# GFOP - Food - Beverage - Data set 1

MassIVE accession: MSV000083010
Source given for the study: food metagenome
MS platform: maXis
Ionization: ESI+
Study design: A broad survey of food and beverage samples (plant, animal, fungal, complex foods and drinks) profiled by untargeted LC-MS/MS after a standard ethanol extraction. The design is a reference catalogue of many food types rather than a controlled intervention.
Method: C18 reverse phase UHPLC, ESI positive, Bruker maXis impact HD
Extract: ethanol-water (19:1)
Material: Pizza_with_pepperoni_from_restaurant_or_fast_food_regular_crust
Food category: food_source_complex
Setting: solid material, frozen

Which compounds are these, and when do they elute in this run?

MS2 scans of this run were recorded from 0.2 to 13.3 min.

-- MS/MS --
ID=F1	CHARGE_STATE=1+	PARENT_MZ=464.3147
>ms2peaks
98.985[6]  155.007[6]  292.300[100](C20H38N+)
293.304[41]  310.311[32](C20H40NO+)  311.315[5]
337.202[6]  390.280[10](C20H41NO4P+ (C3H6O2 lost))  446.300[13](C23H45NO5P+ (H2O lost))
447.310[5]  464.314[15](C23H47NO6P+ (precursor))
ID: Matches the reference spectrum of LPE O-18:2: C23H46NO6P, ion [M+H]+. Compound class: ether lysophosphatidylethanolamine. Eluted at 442 s.

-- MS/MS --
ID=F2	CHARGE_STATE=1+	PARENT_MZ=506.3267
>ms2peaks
81.072[4]  95.087[7](C7H11+)  98.985[10](H4O4P+)
104.109[4]  107.086[3]  109.103[5](C8H13+)
123.116[3]  155.011[12](C3H8O5P+)  161.134[3]
173.023[11]  184.075[16]  245.227[3]
247.058[3]  263.236[4](C18H31O+)  337.275[100](C21H37O3+)
338.279[15]  363.291[25](C23H39O3+)  364.295[7]
ID: [M+H]+ of LPE 20:2, C25H48NO7P. (p = 0.94). Eluted at 417 s.

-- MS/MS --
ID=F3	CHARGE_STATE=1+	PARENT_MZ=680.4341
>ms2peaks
133.085[10]  144.077[6]  184.074[24](C5H15NO4P+)
613.340[4]  677.438[9]  677.479[7]
678.462[8]  680.433[100](C37H63NO8P+ (precursor))
ID: Precursor ion composition C37H63NO8P+; no structure assigned. Eluted at 483 s.

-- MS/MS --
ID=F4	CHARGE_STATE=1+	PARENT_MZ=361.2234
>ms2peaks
111.008[11](C5H3O3+)  129.019[100](C5H5O4+)  130.022[5]
139.003[19]  157.014[8](C6H5O5+)  185.082[23](C9H13O4+)
ID: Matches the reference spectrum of Tributyl citrate. Formula C18H32O7, ion [M+H]+, structure CCCCOC(=O)CC(O)(CC(=O)OCCCC)C(=O)OCCCC. Class: Organic acids and derivatives / Carboxylic acids and derivatives. Eluted at 450 s.

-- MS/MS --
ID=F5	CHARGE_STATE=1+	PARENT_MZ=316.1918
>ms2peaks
86.098[5]  112.076[12](C6H10NO+)  135.044[100](C8H7O2+)
136.048[9]  149.060[4]  159.081[3]
168.138[6]  187.076[5](C12H11O2+)  194.153[6](C12H20NO+)
213.091[5]  316.192[10](C19H26NO3+ (precursor))
ID: C19H25NO3, [M+H]+: piperettine or an isomer (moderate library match). O=C(CCCCC=Cc1ccc2c(c1)OCO2)N1CCCCC1. Belongs to Benzodioxoles. Eluted at 402 s.

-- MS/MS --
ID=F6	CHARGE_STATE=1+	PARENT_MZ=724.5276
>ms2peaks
93.072[4]  107.083[4]  109.101[4]
119.087[6](C9H11+)  120.967[5]  121.106[5]
129.069[4]  133.101[6](C10H13+)  135.117[5](C10H15+)
164.010[18](C4H7NO4P+)  171.118[4]  184.073[13](C5H15NO4P+)
203.179[12](C15H23+)  204.184[4]  266.284[9](C18H36N+)
279.270[24](C19H35O+)  280.271[6]  330.275[5]
337.271[5]  361.275[100](C23H37O3+)  362.278[23]
364.261[18](C18H39NO4P+)  438.296[4]  439.222[9](C23H36O6P+)
542.487[7]  559.501[7]  581.492[7]
583.506[13]  584.516[4]  585.525[17](C39H69O3+)
586.529[5]  666.493[6](C38H69NO6P+ (C3H6O lost))  679.466[21](C39H68O7P+ (C2H7N lost))
680.473[11](C38H67NO7P+ (C3H8 lost))  721.517[4]  722.513[21]
ID: Ion formula C41H75NO7P+; adduct and structure open. Class: Glycerophospholipids. (p = 1.00). Eluted at 603 s.

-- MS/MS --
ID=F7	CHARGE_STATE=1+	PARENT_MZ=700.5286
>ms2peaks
95.085[3]  184.074[51](C5H15NO4P+)  263.236[5](C18H31O+)
266.286[6](C18H36N+)  279.266[7]  280.272[3]
311.258[8](C19H35O3+)  337.274[100](C21H37O3+)  338.277[26]
339.281[3]  364.261[13](C18H39NO4P+)  365.266[4]
438.301[3]  559.509[9](C37H67O3+)  560.509[5](C36H66NO3+)
698.453[9]  698.958[4]
ID: Ion formula C39H75NO7P+; adduct and structure open. Class: Glycerophospholipids. (p = 1.00). Eluted at 603 s.

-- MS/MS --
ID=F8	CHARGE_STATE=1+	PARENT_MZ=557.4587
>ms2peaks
81.071[4](C6H9+)  95.087[4](C7H11+)  105.071[3](C8H9+)
119.087[6](C9H11+)  123.116[4](C9H15+)  131.086[4](C10H11+)
133.101[3](C10H13+)  137.132[4](C10H17+)  145.102[3](C11H13+)
147.117[4](C11H15+)  149.132[3](C11H17+)  159.119[3](C12H15+)
161.133[9](C12H17+)  173.134[4](C13H17+)  175.148[7](C13H19+)
187.147[5]  201.164[3](C15H21+)  231.211[6](C17H27+)
245.227[3](C18H29+)  265.216[4](C17H29O2+)  279.232[6](C18H31O2+)
299.237[4](C21H31O+)  303.235[6](C20H31O2+)  317.248[7](C21H33O2+)
331.264[5](C22H35O2+)  387.327[5](C26H43O2+)  401.342[4](C27H45O2+)
409.308[3]  415.357[5](C28H47O2+)  473.360[4](C30H49O4+ (C6H12 lost))
487.381[3](C31H51O4+ (C5H10 lost))  521.436[11](C36H57O2+ (2 H2O lost))  522.440[5]
539.449[12](C36H59O3+ (H2O lost))  540.452[5]  557.459[100](C36H61O4+ (precursor))
ID: Best ion formula, uncertain: C36H61O4+. (p = 0.89). Eluted at 426 s.

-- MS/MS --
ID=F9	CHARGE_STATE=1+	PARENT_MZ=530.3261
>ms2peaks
81.071[4]  91.053[3]  98.985[6](H4O4P+)
107.088[4]  109.102[3]  119.087[7](C9H11+)
121.099[4]  129.072[3]  131.086[6](C10H11+)
133.101[5](C10H13+)  135.116[4](C10H15+)  142.030[3]
161.132[5](C12H17+)  173.022[5](C3H10O6P+)  175.150[6](C13H19+)
216.062[11](C5H15NO6P+)  245.224[3]  263.238[6](C18H31O+)
297.261[4]  315.272[5](C22H35O+)  358.314[23](C24H40NO+)
359.319[5]  389.305[100](C25H41O3+)  390.312[28](C21H45NO3P+)
391.314[9]  473.268[3]  530.321[5](C27H49NO7P+ (precursor))
ID: lysophosphatidylethanolamine; LPE 22:4; C27H48NO7P; [M+H]+. Eluted at 436 s.

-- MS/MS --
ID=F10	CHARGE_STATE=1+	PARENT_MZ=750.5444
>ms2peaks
81.071[4]  91.055[4]  95.087[4]
109.102[3]  119.086[4]  121.101[5](C9H13+)
123.116[3]  133.102[4]  135.117[3]
147.118[4]  164.008[3]  184.073[4](C5H15NO4P+)
203.178[4]  266.284[8](C18H36N+)  279.268[12](C19H35O+)
280.272[4]  356.293[6]  359.260[6](C23H35O3+)
361.275[17](C23H37O3+)  362.278[5]  364.262[21]
365.265[3]  387.290[100](C25H39O3+)  388.294[33]
389.297[5]  390.279[4]  438.299[4]
609.521[10]  610.528[5]  611.539[16]
612.543[7]  705.484[5](C41H70O7P+ (C2H7N lost))  748.529[4]
ID: Ion C43H77NO7P+, likely [M+H]+ of C43H76NO7P; structure open. Class: Glycerophospholipids. (p = 0.99). Eluted at 610 s.

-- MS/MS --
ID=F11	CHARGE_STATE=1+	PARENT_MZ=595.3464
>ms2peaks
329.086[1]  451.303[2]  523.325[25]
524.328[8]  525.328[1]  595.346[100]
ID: Ion C30H52NaO10+, likely [M+Na]+ of C30H52O10; structure open. Class: Carboxylic acids and derivatives. (p = 0.97). Eluted at 597 s.
Ranked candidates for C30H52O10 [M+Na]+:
CC(C)CCCCCCCCCCCCCCC(=O)OC(C)C(=O)OC(C)C(=O)OC(C)C(=O)OC(C)C(=O)O (23%)
CCCCCCCCCCCCCCCCCC(=O)OC(C)C(=O)OC(C)C(=O)OC(C)C(=O)OC(C)C(=O)O (15%)
none of these (62%)
